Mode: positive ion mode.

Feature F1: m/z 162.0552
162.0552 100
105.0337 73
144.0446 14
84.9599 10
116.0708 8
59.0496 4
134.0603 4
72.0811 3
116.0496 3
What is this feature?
The ion is C9H8NO2+. Retention 0.8 min.
Assigned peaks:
  105.0337 C7H5O+ (C2H3NO lost)
  134.0603 C8H8NO+ (CO lost)
  144.0446 C9H6NO+ (H2O lost)
  162.0552 C9H8NO2+ (precursor)

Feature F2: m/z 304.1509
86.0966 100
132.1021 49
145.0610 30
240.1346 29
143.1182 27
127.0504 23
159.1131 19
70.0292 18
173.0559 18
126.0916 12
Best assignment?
Likely formula C12H21N3O6 ([M+H]+, ion C12H22N3O6+). Class: Polypeptides. Retention 0.8 min.
Assigned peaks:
  70.0292 C3H4NO+
  86.0966 C5H12N+
  126.0916 C7H12NO+ (C5H10N2O5 lost)
  127.0504 C5H7N2O2+ (C7H15NO4 lost)
  132.1021 C6H14NO2+ (C6H8N2O4 lost)
  143.1182 C7H15N2O+ (C5H7NO5 lost)
  145.0610 C5H9N2O3+ (C7H13NO3 lost)
  159.1131 C7H15N2O2+ (C5H7NO4 lost)
  173.0559 C6H9N2O4+ (C6H13NO2 lost)
  240.1346 C11H18N3O3+ (CH2O2 + H2O lost)
Candidates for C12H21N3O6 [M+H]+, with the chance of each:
  Asp-Gly-Leu, CC(C)CC(NC(=O)CNC(=O)C(N)CC(=O)O)C(=O)O 0.16
  Asp-Gly-Ile, CCC(C)C(NC(=O)CNC(=O)C(N)CC(=O)O)C(=O)O 0.09
  none of these 0.75

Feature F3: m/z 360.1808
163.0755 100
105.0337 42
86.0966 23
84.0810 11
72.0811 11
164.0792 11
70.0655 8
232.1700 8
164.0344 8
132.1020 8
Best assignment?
The ion is C20H26NO5+. Retention 0.8 min.
Assigned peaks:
  105.0337 C7H5O+
  163.0755 C10H11O2+ (C10H15NO3 lost)
  164.0344 C8H6NO3+ (C12H20O2 lost)
  232.1700 C15H22NO+ (C5H4O4 lost)

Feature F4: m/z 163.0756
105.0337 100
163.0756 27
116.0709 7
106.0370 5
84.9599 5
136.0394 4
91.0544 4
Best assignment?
The ion is C10H11O2+. Possibly formed in the source. Retention 0.8 min.
Assigned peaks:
  91.0544 C7H7+ (C3H4O2 lost)
  105.0337 C7H5O+ (C3H6O lost)
  163.0756 C10H11O2+ (precursor)

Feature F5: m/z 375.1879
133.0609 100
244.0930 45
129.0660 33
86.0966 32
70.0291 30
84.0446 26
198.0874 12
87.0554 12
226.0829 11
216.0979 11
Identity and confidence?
Likely formula C15H26N4O7 ([M+H]+, ion C15H27N4O7+). Retention 0.8 min.
Assigned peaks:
  70.0291 C3H4NO+
  84.0446 C4H6NO+
  86.0966 C5H12N+
  87.0554 C3H7N2O+
  129.0660 C5H9N2O2+
  133.0609 C4H9N2O3+
  198.0874 C8H12N3O3+ (C7H15NO4 lost)
  216.0979 C8H14N3O4+ (C7H13NO3 lost)
  226.0829 C9H12N3O4+ (C6H15NO3 lost)
  244.0930 C9H14N3O5+ (C6H13NO2 lost)

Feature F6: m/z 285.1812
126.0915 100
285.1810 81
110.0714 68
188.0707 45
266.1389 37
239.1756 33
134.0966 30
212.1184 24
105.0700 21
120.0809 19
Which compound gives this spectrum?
The ion is C14H25N2O4+. Retention 0.8 min.
Assigned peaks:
  105.0700 C8H9+ (C6H16N2O4 lost)
  120.0809 C8H10N+ (C6H15NO4 lost)
  126.0915 C7H12NO+ (C7H13NO3 lost)
  134.0966 C9H12N+ (C5H13NO4 lost)
  239.1756 C13H23N2O2+ (CH2O2 lost)
  285.1810 C14H25N2O4+ (precursor)

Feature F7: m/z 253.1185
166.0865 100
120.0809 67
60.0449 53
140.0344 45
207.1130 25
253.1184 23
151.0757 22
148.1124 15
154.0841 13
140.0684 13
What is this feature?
[M+H]+ of C12H16N2O4. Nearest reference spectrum Ser-phe, NC(CO)C(=O)NC(Cc1ccccc1)C(=O)O; the fit is partial, so an isomer is as likely. Belongs to Organic acids and derivatives > Carboxylic acids and derivatives. Retention 0.8 min.
Assigned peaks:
  60.0449 C2H6NO+ (C10H11NO3 lost)
  120.0809 C8H10N+ (C4H7NO4 lost)
  166.0865 C9H12NO2+ (C3H5NO2 lost)
  207.1130 C11H15N2O2+ (CH2O2 lost)
  253.1184 C12H17N2O4+ (precursor)

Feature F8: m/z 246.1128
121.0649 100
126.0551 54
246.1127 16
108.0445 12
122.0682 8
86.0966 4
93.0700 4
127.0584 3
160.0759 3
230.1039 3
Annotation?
Tentative composition C14H16NO3+. Retention 0.8 min.
Assigned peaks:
  93.0700 C7H9+ (C7H7NO3 lost)
  108.0445 C6H6NO+ (C8H10O2 lost)
  121.0649 C8H9O+ (C6H7NO2 lost)
  126.0551 C6H8NO2+ (C8H8O lost)
  246.1127 C14H16NO3+ (precursor)

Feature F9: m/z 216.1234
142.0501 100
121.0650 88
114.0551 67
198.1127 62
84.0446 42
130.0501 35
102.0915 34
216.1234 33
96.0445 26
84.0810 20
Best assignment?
Likely formula C10H17NO4 ([M+H]+, ion C10H18NO4+). Retention 0.9 min.
Assigned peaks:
  84.0446 C4H6NO+ (C6H12O3 lost)
  84.0810 C5H10N+ (C5H8O4 lost)
  96.0445 C5H6NO+ (C5H12O3 lost)
  102.0915 C5H12NO+ (C5H6O3 lost)
  114.0551 C5H8NO2+ (C5H10O2 lost)
  121.0650 C8H9O+ (C2H9NO3 lost)
  130.0501 C5H8NO3+ (C5H10O lost)
  142.0501 C6H8NO3+ (C4H10O lost)
  198.1127 C10H16NO3+ (H2O lost)
  216.1234 C10H18NO4+ (precursor)
Candidates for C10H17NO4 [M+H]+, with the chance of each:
  CC(C)(O)CCN1C(=O)CCC1C(=O)O 0.42
  none of these 0.58

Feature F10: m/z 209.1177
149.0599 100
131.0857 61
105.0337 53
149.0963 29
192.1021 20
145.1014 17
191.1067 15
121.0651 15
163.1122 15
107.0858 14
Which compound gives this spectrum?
The ion is C12H17O3+. Retention 0.9 min.
Assigned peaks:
  105.0337 C7H5O+ (C5H12O2 lost)
  107.0858 C8H11+ (C4H6O3 lost)
  121.0651 C8H9O+ (C4H8O2 lost)
  131.0857 C10H11+ (C2H6O3 lost)
  145.1014 C11H13+ (CH2O2 + H2O lost)
  149.0599 C9H9O2+ (C3H8O lost)
  149.0963 C10H13O+ (C2H4O2 lost)
  163.1122 C11H15O+ (CH2O2 lost)
  191.1067 C12H15O2+ (H2O lost)

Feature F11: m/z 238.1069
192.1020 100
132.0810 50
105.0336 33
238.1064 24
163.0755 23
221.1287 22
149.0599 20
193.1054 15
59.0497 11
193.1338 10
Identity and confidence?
Likely formula C12H15NO4 ([M+H]+, ion C12H16NO4+). Class: Carboxylic acids and derivatives. Retention 0.9 min.
Assigned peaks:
  59.0497 C3H7O+ (C9H9NO3 lost)
  105.0336 C7H5O+ (C5H11NO3 lost)
  132.0810 C9H10N+ (C3H6O4 lost)
  149.0599 C9H9O2+ (C3H7NO2 lost)
  163.0755 C10H11O2+ (C2H5NO2 lost)
  192.1020 C11H14NO2+ (CH2O2 lost)
  238.1064 C12H16NO4+ (precursor)

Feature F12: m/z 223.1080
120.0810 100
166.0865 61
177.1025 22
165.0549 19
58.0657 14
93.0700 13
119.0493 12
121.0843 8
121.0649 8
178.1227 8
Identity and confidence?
Glycyl-L-phenylalanine, C11H14N2O3, [M+H]+, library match (level 2). SMILES NCC(=O)NC(Cc1ccccc1)C(=O)O. Class: Carboxylic acids and derivatives. Retention 0.9 min.
Assigned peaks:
  58.0657 C3H8N+ (C8H7NO3 lost)
  93.0700 C7H9+ (C4H6N2O3 lost)
  119.0493 C8H7O+ (C3H8N2O2 lost)
  120.0810 C8H10N+ phenylalanine immonium
  121.0649 C8H9O+ (C3H6N2O2 lost)
  165.0549 C9H9O3+ (C2H6N2 lost)
  166.0865 C9H12NO2+ (C2H3NO lost)
  177.1025 C10H13N2O+ (CH2O2 lost)

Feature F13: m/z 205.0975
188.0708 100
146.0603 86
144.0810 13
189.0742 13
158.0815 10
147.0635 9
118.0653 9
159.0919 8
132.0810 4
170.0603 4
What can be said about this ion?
Neutral formula C11H12N2O2 ([M+H]+); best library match Tryptophan, SMILES NC(Cc1c[nH]c2ccccc12)C(=O)O. The isomer O=C(O)CNCc1c[nH]c2ccccc12 fits about as well. Compound class: Organoheterocyclic compounds / Indoles and derivatives. Retention 0.9 min.
Assigned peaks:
  118.0653 C8H8N+ (C3H5NO2 lost)
  132.0810 C9H10N+ (C2H3NO2 lost)
  144.0810 C10H10N+ (CH3NO2 lost)
  146.0603 C9H8NO+ (C2H5NO lost)
  159.0919 C10H11N2+ (CH2O2 lost)
  170.0603 C11H8NO+ (H2O + NH3 lost)
  188.0708 C11H10NO2+ (NH3 lost)

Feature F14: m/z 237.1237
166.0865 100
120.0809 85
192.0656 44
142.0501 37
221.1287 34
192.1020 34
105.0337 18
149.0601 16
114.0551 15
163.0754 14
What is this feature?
The ion is C12H17N2O3+. Class: Carboxylic acids and derivatives. Retention 1.0 min.
Assigned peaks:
  105.0337 C7H5O+ (C5H12N2O2 lost)
  114.0551 C5H8NO2+ (C7H9NO lost)
  120.0809 C8H10N+ (C4H7NO3 lost)
  142.0501 C6H8NO3+ (C6H9N lost)
  149.0601 C9H9O2+ (C3H8N2O lost)
  163.0754 C10H11O2+ (C2H6N2O lost)
  166.0865 C9H12NO2+ (C3H5NO lost)
  192.0656 C10H10NO3+ (C2H7N lost)
  192.1020 C11H14NO2+ (CH3NO lost)

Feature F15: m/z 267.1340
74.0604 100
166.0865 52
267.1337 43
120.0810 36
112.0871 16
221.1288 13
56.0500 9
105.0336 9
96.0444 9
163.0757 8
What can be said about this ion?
Formula C13H18N2O4, ion [M+H]+. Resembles H-Thr-Phe-OH (CC(O)C(N)C(=O)NC(Cc1ccccc1)C(=O)O) but not peak for peak; possibly an isomer. Compound class: Organic acids and derivatives > Carboxylic acids and derivatives. Retention 1.0 min.
Assigned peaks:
  56.0500 C3H6N+
  74.0604 C3H8NO+ (C10H11NO3 lost)
  120.0810 C8H10N+ (C5H9NO4 lost)
  166.0865 C9H12NO2+ (C4H7NO2 lost)
  221.1288 C12H17N2O2+ (CH2O2 lost)
  267.1337 C13H19N2O4+ (precursor)

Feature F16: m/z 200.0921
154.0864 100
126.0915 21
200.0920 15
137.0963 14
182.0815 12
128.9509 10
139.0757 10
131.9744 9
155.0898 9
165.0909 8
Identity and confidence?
Likely formula C9H13NO4 ([M+H]+, ion C9H14NO4+). Retention 1.0 min.
Assigned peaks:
  126.0915 C7H12NO+ (C2H2O3 lost)
  139.0757 C8H11O2+ (CH3NO2 lost)
  154.0864 C8H12NO2+ (CH2O2 lost)
  182.0815 C9H12NO3+ (H2O lost)
  200.0920 C9H14NO4+ (precursor)
Candidates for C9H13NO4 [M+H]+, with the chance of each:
  5,5-dimethyl-3,4-dihydro-2H-pyridine-2,6-dicarboxylic acid, CC1(C)CCC(C(=O)O)N=C1C(=O)O 0.09
  Anticapsin, NC(CC1CCC(=O)C2OC12)C(=O)O 0.07
  none of these 0.84

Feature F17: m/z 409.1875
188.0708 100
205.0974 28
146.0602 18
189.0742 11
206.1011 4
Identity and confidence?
The ion is C22H25N4O4+. Class: Indoles and derivatives. Retention 1.0 min.
Assigned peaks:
  146.0602 C9H8NO+
  188.0708 C11H10NO2+
  205.0974 C11H13N2O2+
Candidates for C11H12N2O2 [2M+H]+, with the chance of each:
  Tryptophan, NC(Cc1c[nH]c2ccccc12)C(=O)O 0.30
  none of these 0.70

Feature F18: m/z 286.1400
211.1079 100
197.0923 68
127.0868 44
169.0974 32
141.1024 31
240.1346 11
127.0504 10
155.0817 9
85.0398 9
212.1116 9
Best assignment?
Tentative composition C12H20N3O5+. Retention 1.0 min.
Assigned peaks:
  85.0398 C3H5N2O+
  127.0504 C5H7N2O2+ (C7H13NO3 lost)
  127.0868 C6H11N2O+ (C6H9NO4 lost)
  141.1024 C7H13N2O+ (C5H7NO4 lost)
  155.0817 C7H11N2O2+ (C5H9NO3 lost)
  169.0974 C8H13N2O2+ (C4H7NO3 lost)
  197.0923 C9H13N2O3+ (C3H7NO2 lost)
  211.1079 C10H15N2O3+ (C2H5NO2 lost)
  240.1346 C11H18N3O3+ (CH2O2 lost)

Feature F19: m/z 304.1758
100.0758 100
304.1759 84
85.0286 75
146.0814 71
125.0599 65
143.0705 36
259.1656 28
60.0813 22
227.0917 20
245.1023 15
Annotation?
Level 3: CAR 7:1;O2 | C14H25NO6 | [M+H]+. Retention 1.0 min.
Assigned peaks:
  60.0813 C3H10N+
  85.0286 C4H5O2+
  100.0758 C5H10NO+
  125.0599 C7H9O2+ (C7H17NO4 lost)
  143.0705 C7H11O3+ (C7H15NO3 lost)
  146.0814 C6H12NO3+ (C8H14O3 lost)
  227.0917 C11H15O5+ (C3H11NO lost)
  245.1023 C11H17O6+ (C3H9N lost)
  304.1759 C14H26NO6+ (precursor)

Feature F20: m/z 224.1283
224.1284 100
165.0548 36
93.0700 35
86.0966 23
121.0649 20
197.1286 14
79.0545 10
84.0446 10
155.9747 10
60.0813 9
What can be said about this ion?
The ion is C12H18NO3+. Retention 1.1 min.
Assigned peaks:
  60.0813 C3H10N+ (C9H8O3 lost)
  79.0545 C6H7+ (C6H11NO3 lost)
  84.0446 C4H6NO+ (C8H12O2 lost)
  86.0966 C5H12N+ (C7H6O3 lost)
  93.0700 C7H9+ (C5H9NO3 lost)
  121.0649 C8H9O+ (C4H9NO2 lost)
  165.0548 C9H9O3+ (C3H9N lost)
  224.1284 C12H18NO3+ (precursor)

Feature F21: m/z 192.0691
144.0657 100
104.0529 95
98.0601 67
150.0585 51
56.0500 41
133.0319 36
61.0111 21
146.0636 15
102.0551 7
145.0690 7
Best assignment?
[M+H]+ of N-acetyl-dl-methionine (C7H13NO3S); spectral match. CSCCC(NC(C)=O)C(=O)O The isomer CCCC(=O)NC(CS)C(=O)O fits about as well. Compound class: Organic acids and derivatives / Carboxylic acids and derivatives. Retention 1.1 min.
Assigned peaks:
  56.0500 C3H6N+ (C4H8O3S lost)
  61.0111 C2H5S+ (C5H9NO3 lost)
  98.0601 C5H8NO+ (C2H6O2S lost)
  102.0551 C4H8NO2+ (C3H6OS lost)
  104.0529 C4H10NS+ (C3H4O3 lost)
  133.0319 C5H9O2S+ (C2H5NO lost)
  144.0657 C6H10NO3+ (CH4S lost)
  146.0636 C6H12NOS+ (CH2O2 lost)
  150.0585 C5H12NO2S+ (C2H2O lost)

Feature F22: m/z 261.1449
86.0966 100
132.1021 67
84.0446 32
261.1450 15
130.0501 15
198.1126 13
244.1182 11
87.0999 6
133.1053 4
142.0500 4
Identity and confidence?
Neutral formula C11H20N2O5 ([M+H]+); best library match gamma-Glutamylleucine, SMILES CC(C)CC(N=C(O)CCC(N)C(=O)O)C(=O)O. Regioisomers cannot be ruled out by MS2. Belongs to Organic acids and derivatives / Carboxylic acids and derivatives. Retention 1.1 min.
Assigned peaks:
  84.0446 C4H6NO+ (C7H15NO4 lost)
  86.0966 C5H12N+ (C6H9NO5 lost)
  130.0501 C5H8NO3+ (C6H13NO2 lost)
  132.1021 C6H14NO2+ (C5H7NO3 lost)
  142.0500 C6H8NO3+ (C5H13NO2 lost)
  198.1126 C10H16NO3+ (CH5NO2 lost)
  244.1182 C11H18NO5+ (NH3 lost)
  261.1450 C11H21N2O5+ (precursor)

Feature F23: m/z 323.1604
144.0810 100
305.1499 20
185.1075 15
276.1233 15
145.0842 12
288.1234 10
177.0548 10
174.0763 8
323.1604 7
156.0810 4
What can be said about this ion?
Likely formula C16H22N2O5 ([M+H]+, ion C16H23N2O5+). Retention 1.1 min.
Assigned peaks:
  144.0810 C10H10N+ (C6H13NO5 lost)
  174.0763 C7H12NO4+ (C9H11NO lost)
  177.0548 C10H9O3+ (C6H14N2O2 lost)
  185.1075 C12H13N2+ (C4H10O5 lost)
  276.1233 C15H18NO4+ (CH5NO lost)
  288.1234 C16H18NO4+ (H2O + NH3 lost)
  305.1499 C16H21N2O4+ (H2O lost)
  323.1604 C16H23N2O5+ (precursor)
Candidates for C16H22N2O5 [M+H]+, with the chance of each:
  OCC1OC(O)C(NCCc2c[nH]c3ccccc23)C(O)C1O (in silico) 0.07
  NCCc1cn(C2OC(CO)C(O)C(O)C2O)c2ccccc12 0.06
  OCC1OC(NCCc2c[nH]c3ccccc23)C(O)C(O)C1O (in silico) 0.03
  none of these 0.84

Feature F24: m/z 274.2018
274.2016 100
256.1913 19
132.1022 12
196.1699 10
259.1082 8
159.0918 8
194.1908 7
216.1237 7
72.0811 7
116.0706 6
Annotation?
Tentative composition C14H28NO4+. Retention 1.2 min.
Assigned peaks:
  72.0811 C4H10N+
  116.0706 C5H10NO2+ (C9H18O2 lost)
  132.1022 C6H14NO2+ (C8H14O2 lost)
  194.1908 C13H24N+ (CH4O4 lost)
  196.1699 C12H22NO+ (C2H6O3 lost)
  216.1237 C10H18NO4+ (C4H10 lost)
  256.1913 C14H26NO3+ (H2O lost)
  274.2016 C14H28NO4+ (precursor)

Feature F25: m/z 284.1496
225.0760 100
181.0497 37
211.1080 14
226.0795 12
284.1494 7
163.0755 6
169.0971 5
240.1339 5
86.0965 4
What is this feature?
Likely formula C14H22NO5 ([M]+, ion C14H22NO5+). Class: Benzene and substituted derivatives. Retention 1.2 min.
Assigned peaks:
  163.0755 C10H11O2+ (C4H11NO3 lost)
  181.0497 C9H9O4+ (C5H13NO lost)
  225.0760 C11H13O5+ (C3H9N lost)
  284.1494 C14H22NO5+ (precursor)
Candidates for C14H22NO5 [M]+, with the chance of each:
  COc1cc(C(=O)OCC[N+](C)(C)C)cc(OC)c1O (in silico) 0.15
  none of these 0.85

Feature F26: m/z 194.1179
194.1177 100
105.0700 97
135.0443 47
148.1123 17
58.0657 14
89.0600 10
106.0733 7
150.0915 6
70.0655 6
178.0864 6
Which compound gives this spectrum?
The ion is C11H16NO2+. Retention 1.2 min.
Assigned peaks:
  58.0657 C3H8N+ (C8H8O2 lost)
  70.0655 C4H8N+ (C7H8O2 lost)
  105.0700 C8H9+ (C3H7NO2 lost)
  135.0443 C8H7O2+ (C3H9N lost)
  148.1123 C10H14N+ (CH2O2 lost)
  150.0915 C9H12NO+ (C2H4O lost)
  178.0864 C10H12NO2+ (CH4 lost)
  194.1177 C11H16NO2+ (precursor)

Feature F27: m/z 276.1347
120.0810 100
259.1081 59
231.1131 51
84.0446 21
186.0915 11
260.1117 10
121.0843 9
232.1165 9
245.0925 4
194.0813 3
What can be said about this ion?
The ion is C14H18N3O3+. Class: Carboxylic acids and derivatives. Retention 1.2 min.
Assigned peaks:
  84.0446 C4H6NO+ (C10H12N2O2 lost)
  120.0810 C8H10N+ (C6H8N2O3 lost)
  186.0915 C12H12NO+ (C2H6N2O2 lost)
  231.1131 C13H15N2O2+ (CH3NO lost)
  259.1081 C14H15N2O3+ (NH3 lost)
Candidates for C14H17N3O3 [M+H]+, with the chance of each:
  Cyclo(S-Phe-S-Gln), NC(=O)CCC1NC(=O)C(Cc2ccccc2)NC1=O 0.30
  none of these 0.70

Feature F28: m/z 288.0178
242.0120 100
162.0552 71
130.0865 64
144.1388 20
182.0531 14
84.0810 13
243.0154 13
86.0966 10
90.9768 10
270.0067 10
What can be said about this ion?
Likely formula C10H9NO7S ([M+H]+, ion C10H10NO7S+). Retention 1.3 min.
Assigned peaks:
  162.0552 C9H8NO2+ (CH2O5S lost)
  242.0120 C9H8NO5S+ (CH2O2 lost)
  270.0067 C10H8NO6S+ (H2O lost)

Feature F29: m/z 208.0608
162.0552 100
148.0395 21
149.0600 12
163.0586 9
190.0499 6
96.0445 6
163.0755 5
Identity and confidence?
Likely formula C10H9NO4 ([M+H]+, ion C10H10NO4+). Retention 1.3 min.
Assigned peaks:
  96.0445 C5H6NO+ (C5H4O3 lost)
  148.0395 C8H6NO2+ (C2H4O2 lost)
  149.0600 C9H9O2+ (CHNO2 lost)
  162.0552 C9H8NO2+ (CH2O2 lost)
  190.0499 C10H8NO3+ (H2O lost)
Candidates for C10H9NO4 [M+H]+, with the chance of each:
  2-(6-hydroxy-2-oxo-1,3-dihydroindol-3-yl)acetic acid, O=C(O)CC1C(=O)Nc2cc(O)ccc21 0.11
  2-(5-hydroxy-2-oxo-1,3-dihydroindol-3-yl)acetic acid, O=C(O)CC1C(=O)Nc2ccc(O)cc21 (in silico) 0.04
  2-(7-hydroxy-2-oxo-1,3-dihydroindol-3-yl)acetic acid, O=C(O)CC1C(=O)Nc2c(O)cccc21 0.04
  none of these 0.81

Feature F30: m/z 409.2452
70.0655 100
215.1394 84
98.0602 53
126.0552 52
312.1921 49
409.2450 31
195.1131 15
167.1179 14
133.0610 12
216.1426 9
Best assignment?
Likely formula C20H32N4O5 ([M+H]+, ion C20H33N4O5+). Class: Polypeptides. Retention 1.3 min.
Assigned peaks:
  70.0655 C4H8N+
  98.0602 C5H8NO+
  126.0552 C6H8NO2+
  133.0610 C4H9N2O3+
  167.1179 C9H15N2O+
  195.1131 C10H15N2O2+
  215.1394 C10H19N2O3+ (C10H14N2O2 lost)
  312.1921 C15H26N3O4+ (C5H7NO lost)
  409.2450 C20H33N4O5+ (precursor)
Candidates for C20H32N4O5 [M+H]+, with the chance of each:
  CC(C)C(NC(=O)C1CCCN1C(=O)C1CCCN1C(=O)C1CCCN1)C(=O)O (in silico) 0.22
  none of these 0.78

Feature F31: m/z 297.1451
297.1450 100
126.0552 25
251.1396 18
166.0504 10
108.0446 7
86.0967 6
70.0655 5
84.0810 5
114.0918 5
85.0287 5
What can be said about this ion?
Likely formula C14H20N2O5 ([M+H]+, ion C14H21N2O5+). Retention 1.4 min.
Assigned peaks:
  70.0655 C4H8N+
  84.0810 C5H10N+
  85.0287 C4H5O2+
  86.0967 C5H12N+
  108.0446 C6H6NO+ (C8H15NO4 lost)
  114.0918 C6H12NO+ (C8H9NO4 lost)
  126.0552 C6H8NO2+ (C8H13NO3 lost)
  166.0504 C8H8NO3+ (C6H13NO2 lost)
  251.1396 C13H19N2O3+ (CH2O2 lost)
  297.1450 C14H21N2O5+ (precursor)

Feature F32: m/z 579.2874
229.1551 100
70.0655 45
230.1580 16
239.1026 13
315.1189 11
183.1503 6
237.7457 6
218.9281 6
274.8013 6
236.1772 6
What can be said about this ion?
Not annotated. Retention 1.5 min.

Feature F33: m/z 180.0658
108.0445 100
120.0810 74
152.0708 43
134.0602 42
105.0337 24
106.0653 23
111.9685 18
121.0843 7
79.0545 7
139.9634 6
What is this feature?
The ion is C9H10NO3+. Retention 1.5 min.
Assigned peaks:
  79.0545 C6H7+ (C3H3NO3 lost)
  105.0337 C7H5O+ (C2H5NO2 lost)
  106.0653 C7H8N+ (C2H2O3 lost)
  108.0445 C6H6NO+ (C3H4O2 lost)
  134.0602 C8H8NO+ (CH2O2 lost)
  152.0708 C8H10NO2+ (CO lost)
Candidates, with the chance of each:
  2-[2-formyl-5-(hydroxymethyl)pyrrol-1-yl]propanoic acid, CC(C(=O)O)n1c(C=O)ccc1CO as [M+H-H2O]+ (in silico) 0.12
  CC1C(=O)OCc2ccc(C=O)n21 as [M+H]+ 0.08
  none of these 0.80

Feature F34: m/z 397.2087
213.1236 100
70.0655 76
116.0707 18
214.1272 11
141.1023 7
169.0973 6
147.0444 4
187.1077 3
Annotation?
Likely formula C18H28N4O6 ([M+H]+, ion C18H29N4O6+). Class: Polypeptides. Retention 1.5 min.
Assigned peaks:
  70.0655 C4H8N+
  116.0707 C5H10NO2+
  141.1023 C7H13N2O+
  147.0444 C9H7O2+
  169.0973 C8H13N2O2+
  213.1236 C10H17N2O3+ (C8H12N2O3 lost)
Candidates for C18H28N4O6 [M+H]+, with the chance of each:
  CC(=O)NC(C)C(=O)NC(C)C(=O)N1CCCC1C(=O)N1CCCC1C(=O)O (in silico) 0.13
  none of these 0.87

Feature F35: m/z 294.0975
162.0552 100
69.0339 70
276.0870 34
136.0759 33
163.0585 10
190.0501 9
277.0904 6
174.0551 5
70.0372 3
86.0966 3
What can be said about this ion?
Likely formula C14H15NO6 ([M+H]+, ion C14H16NO6+). Retention 1.5 min.
Assigned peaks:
  69.0339 C4H5O+
  136.0759 C8H10NO+ (C6H6O5 lost)
  162.0552 C9H8NO2+ (C5H8O4 lost)
  174.0551 C10H8NO2+ (C4H8O4 lost)
  190.0501 C10H8NO3+ (C4H8O3 lost)
  276.0870 C14H14NO5+ (H2O lost)

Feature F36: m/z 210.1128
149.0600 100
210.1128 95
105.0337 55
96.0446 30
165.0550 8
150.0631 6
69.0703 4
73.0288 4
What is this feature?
The ion is C11H16NO3+. Retention 1.5 min.
Assigned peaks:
  96.0446 C5H6NO+ (C6H10O2 lost)
  105.0337 C7H5O+ (C4H11NO2 lost)
  149.0600 C9H9O2+ (C2H7NO lost)
  165.0550 C9H9O3+ (C2H7N lost)
  210.1128 C11H16NO3+ (precursor)
Candidates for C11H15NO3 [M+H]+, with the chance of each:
  N,N-bis(2-hydroxyethyl)benzamide, O=C(c1ccccc1)N(CCO)CCO 0.11
  none of these 0.89

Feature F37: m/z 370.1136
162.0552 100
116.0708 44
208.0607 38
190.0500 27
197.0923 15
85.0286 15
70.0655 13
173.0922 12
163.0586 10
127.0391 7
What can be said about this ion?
Likely formula C16H19NO9 ([M+H]+, ion C16H20NO9+). Retention 1.5 min.
Assigned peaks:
  70.0655 C4H8N+
  85.0286 C4H5O2+
  116.0708 C5H10NO2+
  127.0391 C6H7O3+
  162.0552 C9H8NO2+
  190.0500 C10H8NO3+ (C6H12O6 lost)
  208.0607 C10H10NO4+ (C6H10O5 lost)

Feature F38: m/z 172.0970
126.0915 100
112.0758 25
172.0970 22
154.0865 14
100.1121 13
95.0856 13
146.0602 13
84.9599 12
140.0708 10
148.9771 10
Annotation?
Likely formula C8H13NO3 ([M+H]+, ion C8H14NO3+). Retention 1.6 min.
Assigned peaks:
  95.0856 C7H11+ (CH3NO3 lost)
  100.1121 C6H14N+ (C2O3 lost)
  112.0758 C6H10NO+ (C2H4O2 lost)
  126.0915 C7H12NO+ (CH2O2 lost)
  140.0708 C7H10NO2+ (CH4O lost)
  154.0865 C8H12NO2+ (H2O lost)
  172.0970 C8H14NO3+ (precursor)

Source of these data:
Species: Mus musculus
MS platform: Q Exactive
Preparation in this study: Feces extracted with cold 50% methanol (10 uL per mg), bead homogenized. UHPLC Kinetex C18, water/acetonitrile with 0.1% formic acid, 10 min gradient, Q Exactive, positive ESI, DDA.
Material: feces
Method: C18 positive mode DDA Q Exactive
Dataset: Maternal Infant Mouse Antibiotics
